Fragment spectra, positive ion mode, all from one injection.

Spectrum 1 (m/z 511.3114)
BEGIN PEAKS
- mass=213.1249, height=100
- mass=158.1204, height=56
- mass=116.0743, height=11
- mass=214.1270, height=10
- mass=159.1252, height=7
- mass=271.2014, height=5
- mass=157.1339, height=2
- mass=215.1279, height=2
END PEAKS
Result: Composition C25H43N4O7+; not identified further. Class: Polypeptides. Retention time: 193 s.
Fragment ions: 213.1249: C10H17N2O3+ | 271.2014: C14H27N2O3+

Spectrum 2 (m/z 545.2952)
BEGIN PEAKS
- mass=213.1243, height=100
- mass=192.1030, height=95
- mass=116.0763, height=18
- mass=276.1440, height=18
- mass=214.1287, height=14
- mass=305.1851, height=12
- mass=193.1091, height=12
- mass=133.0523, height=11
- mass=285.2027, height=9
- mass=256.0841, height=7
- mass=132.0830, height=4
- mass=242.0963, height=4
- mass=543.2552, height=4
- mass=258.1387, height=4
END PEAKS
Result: Ion C28H41N4O7+, likely [M+H]+ of C28H40N4O7; structure open. Retention time: 213 s.
Fragment ions: 133.0523: C6H5N4+ | 192.1030: C11H14NO2+ | 213.1243: C10H17N2O3+ | 242.0963: C18H12N+ | 256.0841: C11H14NO6+

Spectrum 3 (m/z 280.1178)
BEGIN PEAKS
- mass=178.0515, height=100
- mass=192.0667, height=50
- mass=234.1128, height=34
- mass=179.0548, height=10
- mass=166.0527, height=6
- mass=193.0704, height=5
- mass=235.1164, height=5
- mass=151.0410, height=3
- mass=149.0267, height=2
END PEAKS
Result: Ion C14H18NO5+, likely [M+H]+ of C14H17NO5; structure open. Retention time: 213 s.
Candidates for C14H17NO5 [M+H]+, with the chance of each: CC(C)CC(C(=O)O)N1Cc2c(O)cc(O)cc2C1=O (in silico) (0.22) | other (0.78)
Fragment ions: 178.0515: C9H8NO3+ loss of C5H10O2 | 192.0667: C10H10NO3+ loss of C4H8O2 | 234.1128: C13H16NO3+ loss of CH2O2

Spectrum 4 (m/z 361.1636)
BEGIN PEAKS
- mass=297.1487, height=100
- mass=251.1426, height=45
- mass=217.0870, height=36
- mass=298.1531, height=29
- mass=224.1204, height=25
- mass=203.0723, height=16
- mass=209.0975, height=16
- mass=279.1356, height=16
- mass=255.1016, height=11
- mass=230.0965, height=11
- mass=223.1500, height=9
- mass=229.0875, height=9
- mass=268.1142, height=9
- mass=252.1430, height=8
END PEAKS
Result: Ion C20H25O6+, likely [M+H]+ of C20H24O6; structure open. Retention time: 214 s.
Fragment ions: 203.0723: C12H11O3+ loss of C8H14O3 | 209.0975: C15H13O+ loss of C5H12O5 | 217.0870: C13H13O3+ loss of C7H12O3 | 223.1500: C17H19+ loss of C3H6O6 | 224.1204: C16H16O+• | 229.0875: C14H13O3+ loss of C6H12O3 | 230.0965: C14H14O3+• | 255.1016: C16H15O3+ loss of C4H10O3 | 297.1487: C19H21O3+ loss of CH2O2 + H2O

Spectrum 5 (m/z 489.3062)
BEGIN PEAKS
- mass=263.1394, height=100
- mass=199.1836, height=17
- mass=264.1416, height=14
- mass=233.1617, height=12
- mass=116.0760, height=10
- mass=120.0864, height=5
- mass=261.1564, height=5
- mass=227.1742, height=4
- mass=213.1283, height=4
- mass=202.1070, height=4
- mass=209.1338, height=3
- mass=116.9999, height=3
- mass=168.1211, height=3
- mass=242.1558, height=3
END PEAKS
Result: Composition C26H41N4O5+; not identified further. Class: Polypeptides. Retention time: 222 s.
Fragment ions: 233.1617: C9H21N4O3+ | 261.1564: C10H21N4O4+ | 263.1394: C14H19N2O3+

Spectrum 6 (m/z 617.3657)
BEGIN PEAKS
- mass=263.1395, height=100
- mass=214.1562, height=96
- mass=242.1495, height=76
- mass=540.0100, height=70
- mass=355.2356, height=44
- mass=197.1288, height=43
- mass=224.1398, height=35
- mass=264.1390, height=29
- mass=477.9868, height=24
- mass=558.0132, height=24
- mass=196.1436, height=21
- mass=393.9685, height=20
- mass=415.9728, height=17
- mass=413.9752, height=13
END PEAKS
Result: Ion C31H49N6O7+, likely [M+H]+ of C31H48N6O7; structure open. Retention time: 230 s.
Fragment ions: 196.1436: C8H16N6+• | 197.1288: C10H17N2O2+ | 214.1562: C10H20N3O2+ | 224.1398: C11H18N3O2+ | 263.1395: C14H19N2O3+ | 264.1390: C18H18NO+ | 355.2356: C17H31N4O4+

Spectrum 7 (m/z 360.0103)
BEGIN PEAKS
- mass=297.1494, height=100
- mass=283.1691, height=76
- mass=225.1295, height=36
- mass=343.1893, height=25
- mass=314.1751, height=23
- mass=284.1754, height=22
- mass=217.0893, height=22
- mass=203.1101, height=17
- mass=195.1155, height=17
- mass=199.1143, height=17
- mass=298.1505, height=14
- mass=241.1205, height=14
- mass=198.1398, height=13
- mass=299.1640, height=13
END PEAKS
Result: No annotation. Retention time: 232 s.

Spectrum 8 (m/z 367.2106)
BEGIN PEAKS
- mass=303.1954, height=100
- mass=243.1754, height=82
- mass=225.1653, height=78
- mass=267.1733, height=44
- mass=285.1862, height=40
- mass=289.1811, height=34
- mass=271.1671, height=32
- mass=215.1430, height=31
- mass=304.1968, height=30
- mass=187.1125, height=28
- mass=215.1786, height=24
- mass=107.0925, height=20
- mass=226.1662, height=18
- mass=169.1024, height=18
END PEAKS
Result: Ion C20H31O6+, likely [M+H]+ of C20H30O6; structure open. Retention time: 259 s.
Fragment ions: 169.1024: C13H13+ loss of C7H18O6 | 187.1125: C13H15O+ loss of C7H16O5 | 215.1430: C15H19O+ loss of C5H12O5 | 225.1653: C17H21+ loss of C3H10O6 | 243.1754: C17H23O+ loss of C3H8O5 | 285.1862: C19H25O2+ loss of CH6O4 | 289.1811: C18H25O3+ loss of C2H6O3 | 303.1954: C19H27O3+ loss of CH2O2 + H2O

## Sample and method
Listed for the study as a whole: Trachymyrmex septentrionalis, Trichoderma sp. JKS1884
MS platform: maXis
Time: day 4
Treatment: untreated (dry)
Material: fungus garden
Extract: dichloromethane:methanol 2:1
Data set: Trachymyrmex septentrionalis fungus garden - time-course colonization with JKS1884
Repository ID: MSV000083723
